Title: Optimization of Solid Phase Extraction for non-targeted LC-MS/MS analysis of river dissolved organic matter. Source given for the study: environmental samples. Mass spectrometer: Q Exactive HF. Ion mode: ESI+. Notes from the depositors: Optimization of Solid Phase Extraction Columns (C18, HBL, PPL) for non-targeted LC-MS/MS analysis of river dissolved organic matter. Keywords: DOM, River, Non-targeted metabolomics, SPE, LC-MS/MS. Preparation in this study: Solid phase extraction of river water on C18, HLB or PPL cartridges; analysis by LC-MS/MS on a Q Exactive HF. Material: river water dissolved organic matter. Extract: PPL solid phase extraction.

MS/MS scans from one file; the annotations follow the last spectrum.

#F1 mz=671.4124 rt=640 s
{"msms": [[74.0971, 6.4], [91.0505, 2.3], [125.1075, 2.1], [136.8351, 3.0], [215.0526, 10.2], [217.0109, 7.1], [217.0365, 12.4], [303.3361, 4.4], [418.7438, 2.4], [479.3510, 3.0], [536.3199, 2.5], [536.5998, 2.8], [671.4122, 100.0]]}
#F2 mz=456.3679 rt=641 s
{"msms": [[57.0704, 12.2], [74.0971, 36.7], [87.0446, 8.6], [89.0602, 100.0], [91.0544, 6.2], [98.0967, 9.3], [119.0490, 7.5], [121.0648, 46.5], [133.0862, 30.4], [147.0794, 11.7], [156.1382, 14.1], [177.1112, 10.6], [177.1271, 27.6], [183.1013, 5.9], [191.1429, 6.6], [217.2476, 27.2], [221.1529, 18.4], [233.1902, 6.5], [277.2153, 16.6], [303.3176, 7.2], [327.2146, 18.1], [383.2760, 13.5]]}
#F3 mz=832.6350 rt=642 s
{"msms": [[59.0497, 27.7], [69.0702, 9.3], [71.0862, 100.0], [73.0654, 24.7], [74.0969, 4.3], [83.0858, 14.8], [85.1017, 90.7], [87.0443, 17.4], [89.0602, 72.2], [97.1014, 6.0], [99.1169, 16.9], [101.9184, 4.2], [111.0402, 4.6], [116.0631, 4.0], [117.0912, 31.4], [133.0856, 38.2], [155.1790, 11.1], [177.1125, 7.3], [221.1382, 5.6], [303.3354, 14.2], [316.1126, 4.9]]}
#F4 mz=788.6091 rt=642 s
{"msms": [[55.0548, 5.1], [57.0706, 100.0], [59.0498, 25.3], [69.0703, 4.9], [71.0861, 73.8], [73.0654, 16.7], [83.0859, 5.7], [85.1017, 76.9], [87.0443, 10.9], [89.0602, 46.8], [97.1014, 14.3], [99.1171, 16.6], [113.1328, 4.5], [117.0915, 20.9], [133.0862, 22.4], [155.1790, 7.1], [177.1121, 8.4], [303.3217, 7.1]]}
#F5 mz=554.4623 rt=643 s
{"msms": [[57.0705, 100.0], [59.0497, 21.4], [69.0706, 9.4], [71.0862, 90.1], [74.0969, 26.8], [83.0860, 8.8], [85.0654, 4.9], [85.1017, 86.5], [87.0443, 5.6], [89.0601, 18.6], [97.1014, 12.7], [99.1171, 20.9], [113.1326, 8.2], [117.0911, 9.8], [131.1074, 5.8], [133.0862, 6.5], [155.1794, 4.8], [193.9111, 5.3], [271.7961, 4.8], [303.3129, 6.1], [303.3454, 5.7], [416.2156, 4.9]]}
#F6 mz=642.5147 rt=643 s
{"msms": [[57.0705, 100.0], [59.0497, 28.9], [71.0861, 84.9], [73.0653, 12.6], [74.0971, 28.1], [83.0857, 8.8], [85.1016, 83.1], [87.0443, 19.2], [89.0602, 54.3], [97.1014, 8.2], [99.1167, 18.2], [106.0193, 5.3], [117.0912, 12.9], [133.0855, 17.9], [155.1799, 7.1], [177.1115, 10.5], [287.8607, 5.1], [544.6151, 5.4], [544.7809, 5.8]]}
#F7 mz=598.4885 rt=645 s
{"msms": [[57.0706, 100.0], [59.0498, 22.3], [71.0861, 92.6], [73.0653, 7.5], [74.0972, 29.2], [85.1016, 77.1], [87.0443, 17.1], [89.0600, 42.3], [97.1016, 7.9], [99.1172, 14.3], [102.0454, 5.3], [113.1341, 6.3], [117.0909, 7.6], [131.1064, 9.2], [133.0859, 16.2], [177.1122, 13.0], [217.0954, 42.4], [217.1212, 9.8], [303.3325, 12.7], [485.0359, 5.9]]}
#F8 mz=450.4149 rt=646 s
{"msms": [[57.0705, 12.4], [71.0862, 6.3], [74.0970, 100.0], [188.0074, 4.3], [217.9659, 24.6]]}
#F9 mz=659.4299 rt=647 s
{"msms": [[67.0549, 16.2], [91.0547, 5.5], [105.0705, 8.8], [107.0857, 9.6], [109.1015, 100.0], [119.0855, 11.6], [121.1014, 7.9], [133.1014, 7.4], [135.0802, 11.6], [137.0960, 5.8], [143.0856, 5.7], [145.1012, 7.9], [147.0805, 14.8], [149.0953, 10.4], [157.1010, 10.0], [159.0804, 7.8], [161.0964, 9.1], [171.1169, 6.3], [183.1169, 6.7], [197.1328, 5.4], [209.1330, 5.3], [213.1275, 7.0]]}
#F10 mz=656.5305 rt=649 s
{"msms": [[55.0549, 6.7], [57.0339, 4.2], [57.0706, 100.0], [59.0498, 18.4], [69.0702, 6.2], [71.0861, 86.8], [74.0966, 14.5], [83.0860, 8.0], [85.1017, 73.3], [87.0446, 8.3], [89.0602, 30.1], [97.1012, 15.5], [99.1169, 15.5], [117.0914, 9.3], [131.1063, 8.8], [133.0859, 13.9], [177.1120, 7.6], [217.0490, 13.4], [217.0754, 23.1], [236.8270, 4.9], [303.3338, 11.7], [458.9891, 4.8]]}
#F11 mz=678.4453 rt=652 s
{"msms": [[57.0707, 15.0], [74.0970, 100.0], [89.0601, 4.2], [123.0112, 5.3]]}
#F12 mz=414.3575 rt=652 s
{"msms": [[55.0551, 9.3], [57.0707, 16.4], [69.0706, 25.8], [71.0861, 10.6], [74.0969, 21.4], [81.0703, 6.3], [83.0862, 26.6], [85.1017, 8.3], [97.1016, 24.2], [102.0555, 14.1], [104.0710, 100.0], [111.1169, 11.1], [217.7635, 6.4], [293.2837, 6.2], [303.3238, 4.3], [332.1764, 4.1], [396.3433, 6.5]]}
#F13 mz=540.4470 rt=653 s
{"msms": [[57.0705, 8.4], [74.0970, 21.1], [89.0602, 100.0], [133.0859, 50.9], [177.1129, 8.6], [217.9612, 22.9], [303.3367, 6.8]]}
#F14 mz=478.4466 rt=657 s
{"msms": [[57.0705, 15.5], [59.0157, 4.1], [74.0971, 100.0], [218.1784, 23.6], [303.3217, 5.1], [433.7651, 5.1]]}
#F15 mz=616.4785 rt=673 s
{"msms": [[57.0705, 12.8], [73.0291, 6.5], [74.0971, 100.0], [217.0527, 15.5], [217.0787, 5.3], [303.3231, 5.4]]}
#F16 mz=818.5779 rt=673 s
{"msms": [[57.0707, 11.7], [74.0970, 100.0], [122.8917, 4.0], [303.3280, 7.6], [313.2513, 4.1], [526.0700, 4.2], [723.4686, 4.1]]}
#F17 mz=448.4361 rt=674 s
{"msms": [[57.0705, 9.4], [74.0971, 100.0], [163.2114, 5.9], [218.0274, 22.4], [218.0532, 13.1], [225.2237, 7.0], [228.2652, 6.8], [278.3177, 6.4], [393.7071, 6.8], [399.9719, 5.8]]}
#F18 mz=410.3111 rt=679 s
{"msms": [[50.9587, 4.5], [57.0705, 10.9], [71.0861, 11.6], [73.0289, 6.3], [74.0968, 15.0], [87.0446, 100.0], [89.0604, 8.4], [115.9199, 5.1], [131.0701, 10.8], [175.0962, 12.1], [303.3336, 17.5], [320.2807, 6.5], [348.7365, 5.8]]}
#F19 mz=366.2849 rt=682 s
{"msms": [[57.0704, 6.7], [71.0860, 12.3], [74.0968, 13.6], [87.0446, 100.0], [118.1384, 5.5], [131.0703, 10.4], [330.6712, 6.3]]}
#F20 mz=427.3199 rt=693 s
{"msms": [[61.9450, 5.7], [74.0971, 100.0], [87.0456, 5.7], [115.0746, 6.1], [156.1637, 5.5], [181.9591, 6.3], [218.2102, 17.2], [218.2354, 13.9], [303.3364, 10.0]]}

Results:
F1 (671.4124): Not annotated.
F2 (456.3679): Composition C26H50NO5+; not identified further.
Peaks:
  233.1902 C16H25O+
  191.1429 C13H19O+
  183.1013 C10H15O3+
  177.1271 C12H17O+
  156.1382 C9H18NO+
  121.0648 C8H9O+
  119.0490 C8H7O+
  91.0544 C7H7+
  87.0446 C4H7O2+
  57.0704 C4H9+
F3 (832.6350): Ion C42H90NO14+, likely [M+NH4]+ of C42H86O14; structure open. Class: Organooxygen compounds.
Ranked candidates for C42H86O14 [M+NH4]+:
  16% CCCCCCCCCCCCOCC(C)OCC(C)OCC(C)OCC(C)OCCOCCOCCOCCOCCOCCOCCOCCOCCO (in silico)
  6% CCCCCCCCCCCCCCCCOCCOCCOCCOCCOCCOCCOCCOCCOCCOCCOCCOCCOCCO
  78% other
Peaks:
  221.1382 C10H21O5+
  177.1125 C8H17O4+
  155.1790 C11H23+
  133.0856 C6H13O3+
  117.0912 C6H13O2+
  99.1169 C7H15+
  97.1014 C7H13+
  89.0602 C4H9O2+
  87.0443 C4H7O2+
  85.1017 C6H13+
  83.0858 C6H11+
  73.0654 C4H9O+
  71.0862 C5H11+
  69.0702 C5H9+
  59.0497 C3H7O+
F4 (788.6091): Ion C40H86NO13+, likely [M+NH4]+ of C40H82O13; structure open. Confidence 0.94.
Ranked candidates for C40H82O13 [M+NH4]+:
  17% CCCCCCCCCCCCOCC(C)OCC(C)OCC(C)OCC(C)OCCOCCOCCOCCOCCOCCOCCOCCO (in silico)
  3% CCCCCCCCCCCCCCCCOCCOCCOCCOCCOCCOCCOCCOCCOCCOCCOCCOCCO
  80% other
Peaks:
  177.1121 C8H17O4+
  155.1790 C11H23+
  133.0862 C6H13O3+
  117.0915 C6H13O2+
  113.1328 C8H17+
  99.1171 C7H15+
  97.1014 C7H13+
  89.0602 C4H9O2+
  87.0443 C4H7O2+
  85.1017 C6H13+
  83.0859 C6H11+
  73.0654 C4H9O+
  71.0861 C5H11+
  69.0703 C5H9+
  59.0498 C3H7O+
  57.0706 C4H9+
  55.0548 C4H7+
F5 (554.4623): Composition C29H64NO8+; not identified further. Class: Organooxygen compounds. Confidence 0.99.
Peaks:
  155.1794 C11H23+
  131.1074 C7H15O2+
  117.0911 C6H13O2+
  113.1326 C8H17+
  99.1171 C7H15+
  97.1014 C7H13+
  87.0443 C4H7O2+
  85.1017 C6H13+
  85.0654 C5H9O+
  83.0860 C6H11+
  71.0862 C5H11+
  69.0706 C5H9+
  59.0497 C3H7O+
  57.0705 C4H9+
F6 (642.5147): Composition C33H72NO10+; not identified further. Class: Organooxygen compounds.
Peaks:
  177.1115 C8H17O4+
  155.1799 C11H23+
  133.0855 C6H13O3+
  117.0912 C6H13O2+
  99.1167 C7H15+
  97.1014 C7H13+
  89.0602 C4H9O2+
  87.0443 C4H7O2+
  85.1016 C6H13+
  83.0857 C6H11+
  73.0653 C4H9O+
  71.0861 C5H11+
  59.0497 C3H7O+
  57.0705 C4H9+
F7 (598.4885): Composition C31H68NO9+; not identified further. Class: Organooxygen compounds. Confidence 1.00.
Peaks:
  131.1064 C7H15O2+
  117.0909 C6H13O2+
  99.1172 C7H15+
  97.1016 C7H13+
  87.0443 C4H7O2+
  85.1016 C6H13+
  73.0653 C4H9O+
  71.0861 C5H11+
  59.0498 C3H7O+
  57.0706 C4H9+
F8 (450.4149): Not annotated.
F9 (659.4299): Fucoxanthin, C42H58O6, [M+H]+, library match (level 2). SMILES C(C)(C=C=C1C(C)(C)CC(OC(C)=O)CC1(C)O)=CC=CC(C)=CC=CC=C(C)C=CC=C(C)C(=O)CC12OC1(C)CC(O)CC2(C)C. Compound class: Lipids and lipid-like molecules > Prenol lipids.
Peaks:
  213.1275 C15H17O+
  209.1330 C16H17+
  197.1328 C15H17+
  183.1169 C14H15+
  171.1169 C13H15+
  161.0964 C11H13O+
  159.0804 C11H11O+
  157.1010 C12H13+
  147.0805 C10H11O+
  145.1012 C11H13+
  143.0856 C11H11+
  137.0960 C9H13O+
  135.0802 C9H11O+
  133.1014 C10H13+
  121.1014 C9H13+
  119.0855 C9H11+
  109.1015 C8H13+
  107.0857 C8H11+
  105.0705 C8H9+
  91.0547 C7H7+
  67.0549 C5H7+
F10 (656.5305): Ion C34H74NO10+, likely [M+NH4]+ of C34H70O10; structure open. Confidence 0.96.
Ranked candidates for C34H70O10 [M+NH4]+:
  26% CCCCCCCCCCCCOCC(C)OCC(C)OCC(C)OCC(C)OCCOCCOCCOCCOCCO
  6% CCCCCCCCCCCCCOCC(C)OCC(C)OCC(C)OCCOCCOCCOCCOCCOCCO
  68% other
Peaks:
  131.1063 C7H15O2+
  117.0914 C6H13O2+
  99.1169 C7H15+
  97.1012 C7H13+
  87.0446 C4H7O2+
  85.1017 C6H13+
  83.0860 C6H11+
  71.0861 C5H11+
  69.0702 C5H9+
  59.0498 C3H7O+
  57.0706 C4H9+
  57.0339 C3H5O+
  55.0549 C4H7+
F11 (678.4453): Unknown.
F12 (414.3575): Composition C24H48NO4+; not identified further. Class: Carboxylic acids and derivatives.
Peaks:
  293.2837 C20H37O+ (loss of C4H11NO3)
  111.1169 C8H15+
  104.0710 C4H10NO2+
  102.0555 C4H8NO2+
  97.1016 C7H13+
  85.1017 C6H13+
  83.0862 C6H11+
  81.0703 C6H9+
  74.0969 C4H12N+
  71.0861 C5H11+
  69.0706 C5H9+
  57.0707 C4H9+
  55.0551 C4H7+
F13 (540.4470): Composition C28H62NO8+; not identified further. Confidence 0.94.
Peaks:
  57.0705 C4H9+
F14 (478.4466): Unassigned.
F15 (616.4785): No annotation.
F16 (818.5779): No annotation.
F17 (448.4361): No confident match or formula.
F18 (410.3111): Ion C20H44NO7+, likely [M+NH4]+ of C20H40O7; structure open. Confidence 0.95.
Ranked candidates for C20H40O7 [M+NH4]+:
  41% CCCCCCCCOCCOCCOCCOCCOCCOC(C)=O
  6% CCCCCCCCOCCOCCOCCOCCOCCC(=O)OC
  53% other
Peaks:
  320.2807 C17H38NO4+ (loss of C3H6O3)
  175.0962 C8H15O4+
  131.0701 C6H11O3+
  89.0604 C4H9O2+
  87.0446 C4H7O2+
  73.0289 C3H5O2+
  71.0861 C5H11+
  57.0705 C4H9+
F19 (366.2849): Composition C18H40NO6+; not identified further.
Peaks:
  131.0703 C6H11O3+
  87.0446 C4H7O2+
  71.0860 C5H11+
  57.0704 C4H9+
F20 (427.3199): Not annotated.
